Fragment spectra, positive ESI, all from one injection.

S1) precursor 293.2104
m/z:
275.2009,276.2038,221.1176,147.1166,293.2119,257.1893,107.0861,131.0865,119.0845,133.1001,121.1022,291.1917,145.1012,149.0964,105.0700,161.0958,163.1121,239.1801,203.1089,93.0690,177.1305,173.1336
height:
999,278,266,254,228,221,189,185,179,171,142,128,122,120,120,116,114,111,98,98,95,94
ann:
C18H27O2+ loss of H2O,-,C13H17O3+ loss of C5H12,C11H15+ loss of C7H14O3,C18H29O3+ precursor,C18H25O+ loss of 2 H2O,C8H11+ loss of C10H18O3,C10H11+ loss of C8H18O3,C9H11+ loss of C9H18O3,C10H13+ loss of C8H16O3,C9H13+ loss of C9H16O3,-,C11H13+ loss of C7H16O3,C10H13O+ loss of C8H16O2,C8H9+ loss of C10H20O3,C11H13O+ loss of C7H16O2,C11H15O+ loss of C7H14O2,C18H23+ loss of 3 H2O,-,C7H9+,-,-
Assignment: The ion is C18H29O3+. Observed at 5.5 min.

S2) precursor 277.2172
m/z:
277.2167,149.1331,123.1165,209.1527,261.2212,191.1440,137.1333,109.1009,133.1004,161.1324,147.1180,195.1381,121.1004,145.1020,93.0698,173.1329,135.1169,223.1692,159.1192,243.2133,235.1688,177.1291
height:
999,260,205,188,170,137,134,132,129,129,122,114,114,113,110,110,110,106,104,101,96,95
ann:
C18H29O2+ precursor,C11H17+ loss of C7H12O2,C9H15+ loss of C9H14O2,C13H21O2+ loss of C5H8,-,C13H19O+ loss of C5H10O,C10H17+ loss of C8H12O2,C8H13+ loss of C10H16O2,C10H13+ loss of C8H16O2,C12H17+ loss of C6H12O2,-,C12H19O2+ loss of C6H10,C9H13+ loss of C9H16O2,C11H13+ loss of C7H16O2,C7H9+ loss of C11H20O2,C13H17+ loss of C5H12O2,C10H15+ loss of C8H14O2,C14H23O2+ loss of C4H6,-,-,C15H23O2+ loss of C3H6,-
Assignment: The ion is C18H29O2+. Observed at 5.6 min.

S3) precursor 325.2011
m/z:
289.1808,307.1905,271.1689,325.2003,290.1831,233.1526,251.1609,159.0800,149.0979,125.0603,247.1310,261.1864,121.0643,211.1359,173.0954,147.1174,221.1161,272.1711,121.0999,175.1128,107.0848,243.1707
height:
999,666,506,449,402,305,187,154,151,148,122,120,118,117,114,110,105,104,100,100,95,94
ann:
C18H25O3+ loss of 2 H2O,C18H27O4+ loss of H2O,C18H23O2+ loss of 3 H2O,C18H29O5+ precursor,-,C15H21O2+ loss of C3H8O3,-,C11H11O+ loss of C7H18O4,-,C7H9O2+,-,C17H25O2+ loss of CH2O2 + H2O,C8H9O+,-,C12H13O+ loss of C6H16O4,C11H15+ loss of C7H14O5,C13H17O3+ loss of C5H12O2,-,-,C12H15O+ loss of C6H14O4,C8H11+,-
Assignment: The ion is C18H29O5+. Observed at 3.3 min.

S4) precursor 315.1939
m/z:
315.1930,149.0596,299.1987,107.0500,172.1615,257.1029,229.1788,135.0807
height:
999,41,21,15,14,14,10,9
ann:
C18H28NaO3+ precursor,C9H9O2+ loss of C9H19NaO,-,C7H7O+,-,-,C13H25O3+ loss of C5H3Na,C9H11O+ loss of C9H17NaO2
Assignment: The ion is C18H28NaO3+. This ion alone may not settle the call. Observed at 4.8 min.

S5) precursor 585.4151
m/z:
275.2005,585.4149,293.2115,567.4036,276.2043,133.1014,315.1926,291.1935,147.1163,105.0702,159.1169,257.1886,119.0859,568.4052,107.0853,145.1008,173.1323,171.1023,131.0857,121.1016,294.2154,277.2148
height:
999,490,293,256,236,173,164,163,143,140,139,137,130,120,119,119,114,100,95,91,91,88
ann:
C18H27O2+,C36H57O6+ precursor,C18H29O3+,C36H55O5+ loss of H2O,-,C10H13+,-,C18H27O3+,C11H15+,C8H9+,C12H15+,C18H25O+,C9H11+,-,C8H11+,C11H13+,C13H17+,C9H15O3+,C10H11+,C9H13+,-,C18H29O2+
Assignment: The ion is C36H57O6+. Observed at 4.9 min.

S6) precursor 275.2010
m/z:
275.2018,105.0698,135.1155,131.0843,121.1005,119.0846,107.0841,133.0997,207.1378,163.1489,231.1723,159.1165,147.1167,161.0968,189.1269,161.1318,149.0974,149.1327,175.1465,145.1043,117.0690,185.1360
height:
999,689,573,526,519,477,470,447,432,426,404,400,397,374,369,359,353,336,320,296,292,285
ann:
C18H27O2+ precursor,C8H9+ loss of C10H18O2,-,-,C9H13+ loss of C9H14O2,C9H11+ loss of C9H16O2,-,-,C13H19O2+ loss of C5H8,C12H19+ loss of C6H8O2,-,C12H15+ loss of C6H12O2,C11H15+ loss of C7H12O2,C11H13O+ loss of C7H14O,C13H17O+ loss of C5H10O,C12H17+ loss of C6H10O2,-,C11H17+ loss of C7H10O2,-,-,C9H9+ loss of C9H18O2,-
Assignment: The ion is C18H27O2+. Observed at 3.7 min.

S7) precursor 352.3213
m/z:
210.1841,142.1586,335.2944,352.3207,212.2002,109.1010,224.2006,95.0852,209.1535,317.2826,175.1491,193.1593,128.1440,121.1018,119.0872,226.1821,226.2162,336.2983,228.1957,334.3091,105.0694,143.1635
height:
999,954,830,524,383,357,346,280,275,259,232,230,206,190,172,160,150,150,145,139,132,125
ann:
C13H24NO+ loss of C9H18O,C9H20N+,C22H39O2+ loss of NH3,C22H42NO2+ precursor,C13H26NO+ loss of C9H16O,C8H13+,C14H26NO+ loss of C8H16O,C7H11+,C13H21O2+ loss of C9H21N,C22H37O+ loss of H2O + NH3,C13H19+ loss of C9H23NO2,C13H21O+ loss of C9H21NO,C8H18N+,C9H13+,-,-,C14H28NO+ loss of C8H14O,-,C13H26NO2+ loss of C9H16,C22H40NO+ loss of H2O,C8H9+,-
Assignment: Ion C22H42NO2+, likely [M+H]+ of C22H41NO2; structure open. Observed at 7.4 min.

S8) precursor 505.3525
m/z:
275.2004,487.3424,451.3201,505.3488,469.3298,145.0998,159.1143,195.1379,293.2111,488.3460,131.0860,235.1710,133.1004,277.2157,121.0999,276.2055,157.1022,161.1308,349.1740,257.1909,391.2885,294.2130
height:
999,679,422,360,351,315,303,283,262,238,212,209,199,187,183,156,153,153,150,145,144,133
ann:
C18H27O2+,C30H47O5+ loss of H2O,C30H43O3+ loss of 3 H2O,C30H49O6+ precursor,C30H45O4+ loss of 2 H2O,-,-,C12H19O2+,C18H29O3+,-,C10H11+,-,C10H13+,C18H29O2+,-,-,-,-,-,C18H25O+,-,-
Assignment: The ion is C30H49O6+. Observed at 5.0 min.

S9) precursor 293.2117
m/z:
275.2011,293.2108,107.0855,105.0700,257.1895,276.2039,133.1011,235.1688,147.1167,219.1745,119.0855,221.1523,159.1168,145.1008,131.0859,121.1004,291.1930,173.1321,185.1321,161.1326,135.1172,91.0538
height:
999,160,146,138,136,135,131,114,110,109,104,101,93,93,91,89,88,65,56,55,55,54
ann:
C18H27O2+ loss of H2O,C18H29O3+ precursor,C8H11+ loss of C10H18O3,C8H9+ loss of C10H20O3,C18H25O+ loss of 2 H2O,-,C10H13+ loss of C8H16O3,C15H23O2+ loss of C3H6O,C11H15+ loss of C7H14O3,C15H23O+ loss of C3H6O2,C9H11+ loss of C9H18O3,C14H21O2+ loss of C4H8O,C12H15+ loss of C6H14O3,C11H13+ loss of C7H16O3,C10H11+ loss of C8H18O3,C9H13+ loss of C9H16O3,-,C13H17+ loss of C5H12O3,-,C12H17+ loss of C6H12O3,C10H15+ loss of C8H14O3,C7H7+
Assignment: The ion is C18H29O3+. Observed at 4.9 min.

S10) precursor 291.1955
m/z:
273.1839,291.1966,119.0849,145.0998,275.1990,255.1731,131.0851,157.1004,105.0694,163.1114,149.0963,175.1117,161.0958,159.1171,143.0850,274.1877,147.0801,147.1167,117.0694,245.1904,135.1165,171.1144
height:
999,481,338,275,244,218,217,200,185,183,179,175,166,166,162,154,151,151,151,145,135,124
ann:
C18H25O2+ loss of H2O,C18H27O3+ precursor,C9H11+ loss of C9H16O3,-,-,C18H23O+ loss of 2 H2O,C10H11+ loss of C8H16O3,C12H13+ loss of C6H14O3,C8H9+ loss of C10H18O3,C11H15O+ loss of C7H12O2,C10H13O+ loss of C8H14O2,C12H15O+ loss of C6H12O2,C11H13O+ loss of C7H14O2,C12H15+ loss of C6H12O3,C11H11+ loss of C7H16O3,-,C10H11O+ loss of C8H16O2,C11H15+ loss of C7H12O3,C9H9+ loss of C9H18O3,C17H25O+ loss of CH2O2,C10H15+ loss of C8H12O3,-
Assignment: The ion is C18H27O3+. Observed at 3.4 min.

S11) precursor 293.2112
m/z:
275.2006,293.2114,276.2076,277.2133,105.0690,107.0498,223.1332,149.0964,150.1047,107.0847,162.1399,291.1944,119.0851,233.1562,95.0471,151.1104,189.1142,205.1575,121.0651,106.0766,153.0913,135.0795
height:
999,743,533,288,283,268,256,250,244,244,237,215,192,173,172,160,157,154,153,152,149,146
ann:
C18H27O2+ loss of H2O,C18H29O3+ precursor,C18H28O2+•,-,C8H9+ loss of C10H20O3,C7H7O+ loss of C11H22O2,C13H19O3+ loss of C5H10,C10H13O+ loss of C8H16O2,C10H14O+•,C8H11+ loss of C10H18O3,C12H18+•,-,C9H11+ loss of C9H18O3,-,-,-,-,C14H21O+ loss of C4H8O2,C8H9O+ loss of C10H20O2,C8H10+•,C9H13O2+ loss of C9H16O,C9H11O+ loss of C9H18O2
Assignment: The ion is C18H29O3+. Observed at 3.7 min.

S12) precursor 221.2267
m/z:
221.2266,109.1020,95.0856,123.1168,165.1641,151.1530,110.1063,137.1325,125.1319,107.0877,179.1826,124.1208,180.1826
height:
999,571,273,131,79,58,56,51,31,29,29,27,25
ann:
C16H29+ precursor,C8H13+ loss of C8H16,C7H11+ loss of C9H18,C9H15+ loss of C7H14,C12H21+ loss of C4H8,-,-,C10H17+ loss of C6H12,C9H17+ loss of C7H12,-,-,-,-
Assignment: The ion is C16H29+. Observed at 8.3 min.

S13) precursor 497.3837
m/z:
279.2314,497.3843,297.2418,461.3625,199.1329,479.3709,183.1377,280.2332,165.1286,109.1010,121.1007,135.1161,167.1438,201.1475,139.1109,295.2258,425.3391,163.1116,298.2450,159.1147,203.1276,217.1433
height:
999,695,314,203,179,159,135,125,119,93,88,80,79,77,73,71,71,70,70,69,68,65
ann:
C18H31O2+,C29H53O6+ precursor,C18H33O3+,C29H49O4+ loss of 2 H2O,C11H19O3+,C29H51O5+ loss of H2O,C11H19O2+,-,-,C8H13+,C9H13+,C10H15+,C11H19O+,C11H21O3+,C9H15O+,C18H31O3+,C29H45O2+ loss of H8O4,C11H15O+,-,-,C10H19O4+,C11H21O4+
Assignment: Tentative composition C29H53O6+. Observed at 6.2 min.

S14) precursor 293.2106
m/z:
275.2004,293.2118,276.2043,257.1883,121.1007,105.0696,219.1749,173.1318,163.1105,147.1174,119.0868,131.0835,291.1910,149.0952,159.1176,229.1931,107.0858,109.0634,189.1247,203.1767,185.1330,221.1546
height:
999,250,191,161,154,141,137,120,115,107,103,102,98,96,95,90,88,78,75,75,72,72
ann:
C18H27O2+ loss of H2O,C18H29O3+ precursor,-,C18H25O+ loss of 2 H2O,C9H13+ loss of C9H16O3,C8H9+ loss of C10H20O3,C15H23O+ loss of C3H6O2,C13H17+ loss of C5H12O3,-,C11H15+ loss of C7H14O3,-,-,-,C10H13O+ loss of C8H16O2,C12H15+ loss of C6H14O3,-,C8H11+ loss of C10H18O3,-,-,-,-,C14H21O2+ loss of C4H8O
Assignment: The ion is C18H29O3+. Observed at 5.5 min.

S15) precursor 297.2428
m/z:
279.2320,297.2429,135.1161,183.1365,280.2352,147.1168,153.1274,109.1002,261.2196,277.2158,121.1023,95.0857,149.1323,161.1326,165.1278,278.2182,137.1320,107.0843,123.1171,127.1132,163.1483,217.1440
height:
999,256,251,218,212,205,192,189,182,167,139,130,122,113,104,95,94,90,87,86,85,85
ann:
C18H31O2+ loss of H2O,C18H33O3+ precursor,C10H15+ loss of C8H18O3,-,-,C11H15+ loss of C7H18O3,C10H17O+ loss of C8H16O2,C8H13+ loss of C10H20O3,C18H29O+ loss of 2 H2O,-,-,C7H11+,C11H17+ loss of C7H16O3,C12H17+ loss of C6H16O3,C11H17O+ loss of C7H16O2,-,C10H17+ loss of C8H16O3,-,C9H15+ loss of C9H18O3,-,C12H19+ loss of C6H14O3,-
Assignment: The ion is C18H33O3+. Observed at 6.2 min.

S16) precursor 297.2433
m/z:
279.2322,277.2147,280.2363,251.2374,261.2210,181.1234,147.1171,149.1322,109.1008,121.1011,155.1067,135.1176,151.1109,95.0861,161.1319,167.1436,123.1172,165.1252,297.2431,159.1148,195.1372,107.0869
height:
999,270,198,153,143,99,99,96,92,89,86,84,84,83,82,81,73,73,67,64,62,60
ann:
C18H31O2+ loss of H2O,-,-,C17H31O+ loss of CH2O2,C18H29O+ loss of 2 H2O,C11H17O2+ loss of C7H16O,C11H15+ loss of C7H18O3,C11H17+ loss of C7H16O3,C8H13+ loss of C10H20O3,C9H13+ loss of C9H20O3,C9H15O2+ loss of C9H18O,C10H15+ loss of C8H18O3,C10H15O+ loss of C8H18O2,C7H11+,C12H17+ loss of C6H16O3,C11H19O+ loss of C7H14O2,C9H15+ loss of C9H18O3,-,C18H33O3+ precursor,-,C12H19O2+ loss of C6H14O,-
Assignment: The ion is C18H33O3+. Observed at 6.4 min.

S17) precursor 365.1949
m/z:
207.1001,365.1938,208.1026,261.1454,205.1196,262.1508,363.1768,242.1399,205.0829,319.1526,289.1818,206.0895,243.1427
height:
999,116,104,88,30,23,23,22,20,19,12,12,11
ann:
-,C18H30NaO6+ precursor,-,C14H22NaO3+ loss of C4H8O3,-,-,-,-,-,-,-,-,-
Assignment: Ion C18H30NaO6+, likely [M+Na]+ of C18H30O6; structure open. Observed at 3.3 min.

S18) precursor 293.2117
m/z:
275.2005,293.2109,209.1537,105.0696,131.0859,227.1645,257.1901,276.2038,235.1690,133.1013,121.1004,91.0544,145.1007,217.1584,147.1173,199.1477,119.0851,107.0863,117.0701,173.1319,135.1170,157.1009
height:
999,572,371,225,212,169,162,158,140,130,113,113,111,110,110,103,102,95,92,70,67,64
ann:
C18H27O2+ loss of H2O,C18H29O3+ precursor,C13H21O2+ loss of C5H8O,C8H9+ loss of C10H20O3,C10H11+ loss of C8H18O3,C13H23O3+ loss of C5H6,C18H25O+ loss of 2 H2O,-,C15H23O2+ loss of C3H6O,C10H13+ loss of C8H16O3,C9H13+ loss of C9H16O3,C7H7+,C11H13+ loss of C7H16O3,C15H21O+ loss of C3H8O2,C11H15+ loss of C7H14O3,C15H19+ loss of C3H10O3,C9H11+ loss of C9H18O3,C8H11+ loss of C10H18O3,C9H9+ loss of C9H20O3,C13H17+ loss of C5H12O3,C10H15+ loss of C8H14O3,C12H13+ loss of C6H16O3
Assignment: The ion is C18H29O3+. Observed at 4.8 min.

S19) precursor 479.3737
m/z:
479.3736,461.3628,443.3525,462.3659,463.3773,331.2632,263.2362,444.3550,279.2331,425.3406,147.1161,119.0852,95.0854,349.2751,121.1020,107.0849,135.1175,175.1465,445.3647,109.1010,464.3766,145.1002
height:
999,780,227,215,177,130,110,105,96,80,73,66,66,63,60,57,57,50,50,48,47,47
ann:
C29H51O5+ precursor,C29H49O4+ loss of H2O,C29H47O3+ loss of 2 H2O,-,-,C22H35O2+ loss of C7H16O3,C18H31O+,-,C18H31O2+,C29H45O2+ loss of 3 H2O,C11H15+,C9H11+,C7H11+,C22H37O3+ loss of C7H14O2,C9H13+,C8H11+,C10H15+,-,-,C8H13+,-,C11H13+
Assignment: The ion is C29H51O5+. Observed at 6.2 min.

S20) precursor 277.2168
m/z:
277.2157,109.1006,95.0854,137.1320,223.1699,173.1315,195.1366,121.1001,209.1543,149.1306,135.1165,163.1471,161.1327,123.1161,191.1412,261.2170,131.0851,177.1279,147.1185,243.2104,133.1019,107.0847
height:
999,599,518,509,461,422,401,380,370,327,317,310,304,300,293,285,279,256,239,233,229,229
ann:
C18H29O2+ precursor,C8H13+ loss of C10H16O2,C7H11+ loss of C11H18O2,C10H17+ loss of C8H12O2,C14H23O2+ loss of C4H6,C13H17+ loss of C5H12O2,C12H19O2+ loss of C6H10,C9H13+ loss of C9H16O2,C13H21O2+ loss of C5H8,-,C10H15+ loss of C8H14O2,C12H19+ loss of C6H10O2,C12H17+ loss of C6H12O2,C9H15+ loss of C9H14O2,-,-,C10H11+ loss of C8H18O2,C12H17O+ loss of C6H12O,-,-,C10H13+ loss of C8H16O2,C8H11+ loss of C10H18O2
Assignment: The ion is C18H29O2+. Observed at 5.9 min.

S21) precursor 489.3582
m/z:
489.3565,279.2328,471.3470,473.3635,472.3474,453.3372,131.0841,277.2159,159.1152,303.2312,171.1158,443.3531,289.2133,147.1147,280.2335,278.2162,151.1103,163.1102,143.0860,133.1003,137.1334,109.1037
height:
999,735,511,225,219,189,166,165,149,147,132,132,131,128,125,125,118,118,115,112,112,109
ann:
C30H49O5+ precursor,C18H31O2+,C30H47O4+ loss of H2O,-,-,C30H45O3+ loss of 2 H2O,-,C18H29O2+,-,C20H31O2+ loss of C10H18O3,C13H15+,C29H47O3+ loss of CH2O2,-,-,-,-,-,-,C11H11+,C10H13+,C10H17+,-
Assignment: The ion is C30H49O5+. Observed at 5.7 min.

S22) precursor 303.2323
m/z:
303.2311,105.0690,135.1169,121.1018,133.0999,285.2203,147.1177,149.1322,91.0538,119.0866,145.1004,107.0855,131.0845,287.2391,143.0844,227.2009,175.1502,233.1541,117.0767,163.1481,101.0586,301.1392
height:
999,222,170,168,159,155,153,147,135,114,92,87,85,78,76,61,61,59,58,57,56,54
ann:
C20H31O2+ precursor,C8H9+ loss of C12H22O2,C10H15+ loss of C10H16O2,C9H13+ loss of C11H18O2,-,C20H29O+ loss of H2O,C11H15+ loss of C9H16O2,C11H17+ loss of C9H14O2,C7H7+,-,C11H13+ loss of C9H18O2,C8H11+ loss of C12H20O2,C10H11+ loss of C10H20O2,-,C11H11+ loss of C9H20O2,C14H27O2+ loss of C6H4,-,C15H21O2+ loss of C5H10,-,C12H19+ loss of C8H12O2,C5H9O2+,-
Assignment: The ion is C20H31O2+. Observed at 6.3 min.

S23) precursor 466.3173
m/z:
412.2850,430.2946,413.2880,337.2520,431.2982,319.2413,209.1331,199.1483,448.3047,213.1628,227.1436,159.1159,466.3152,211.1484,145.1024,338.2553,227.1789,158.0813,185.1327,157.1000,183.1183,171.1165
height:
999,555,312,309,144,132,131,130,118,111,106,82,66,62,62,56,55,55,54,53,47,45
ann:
C26H38NO3+ loss of 3 H2O,C26H40NO4+ loss of 2 H2O,-,C24H33O+ loss of C2H11NO5,-,C24H31+ loss of C2H13NO6,C16H17+,C15H19+,C26H42NO5+ loss of H2O,C16H21+,C16H19O+,C12H15+,C26H44NO6+ precursor,C16H19+,-,-,C17H23+,C7H12NO3+ from *C(C)CCC(O)=NCC(=O)O,C14H17+,C12H13+,-,C13H15+
Assignment: [M+H]+, C26H43NO6, CC(CCC(O)=NCC(=O)O)C1CCC2C3C(O)CC4CC(O)CCC4(C)C3CC(O)C12C, glycocholic acid [level 2]. Compound class: Lipids and lipid-like molecules / Steroids and steroid derivatives. Observed at 3.0 min.

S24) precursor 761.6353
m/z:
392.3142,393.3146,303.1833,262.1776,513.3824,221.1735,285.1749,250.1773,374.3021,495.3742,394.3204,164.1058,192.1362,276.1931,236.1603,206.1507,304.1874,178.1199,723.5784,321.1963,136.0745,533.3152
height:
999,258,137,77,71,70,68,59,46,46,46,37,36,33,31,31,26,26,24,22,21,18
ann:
-,-,-,C14H25NNaO2+,-,C11H25O4+,-,C13H25NNaO2+,C22H41NNaO2+,C26H52N2NaO5+,-,-,-,-,-,-,-,-,-,-,-,-
Assignment: The ion is C44H86N2NaO6+. Observed at 7.4 min.

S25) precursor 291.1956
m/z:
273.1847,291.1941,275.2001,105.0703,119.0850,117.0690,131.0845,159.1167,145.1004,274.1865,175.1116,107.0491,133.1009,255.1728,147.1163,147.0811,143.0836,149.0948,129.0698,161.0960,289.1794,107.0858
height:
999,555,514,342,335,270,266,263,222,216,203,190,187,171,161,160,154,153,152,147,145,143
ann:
C18H25O2+ loss of H2O,C18H27O3+ precursor,-,C8H9+ loss of C10H18O3,C9H11+ loss of C9H16O3,C9H9+ loss of C9H18O3,C10H11+ loss of C8H16O3,C12H15+ loss of C6H12O3,C11H13+ loss of C7H14O3,-,C12H15O+ loss of C6H12O2,C7H7O+ loss of C11H20O2,C10H13+ loss of C8H14O3,C18H23O+ loss of 2 H2O,C11H15+ loss of C7H12O3,C10H11O+ loss of C8H16O2,-,-,C10H9+ loss of C8H18O3,C11H13O+ loss of C7H14O2,-,C8H11+ loss of C10H16O3
Assignment: The ion is C18H27O3+. Observed at 3.4 min.
Possible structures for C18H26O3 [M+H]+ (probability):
  Ecklonialactone A, CCC1OC(=O)CCCCC=CCC=CC2C1CC1OC12 (6%)
  cymatherelactone, CCC1OC(=O)CCCCC=CC2C(CC3OC32)C2CC12 (3%)
  other (91%)

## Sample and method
Organism or sample type: Cyanobacteria
MS platform: maXis
Project: Cyanobacteria Plate 32 33 34
Accession: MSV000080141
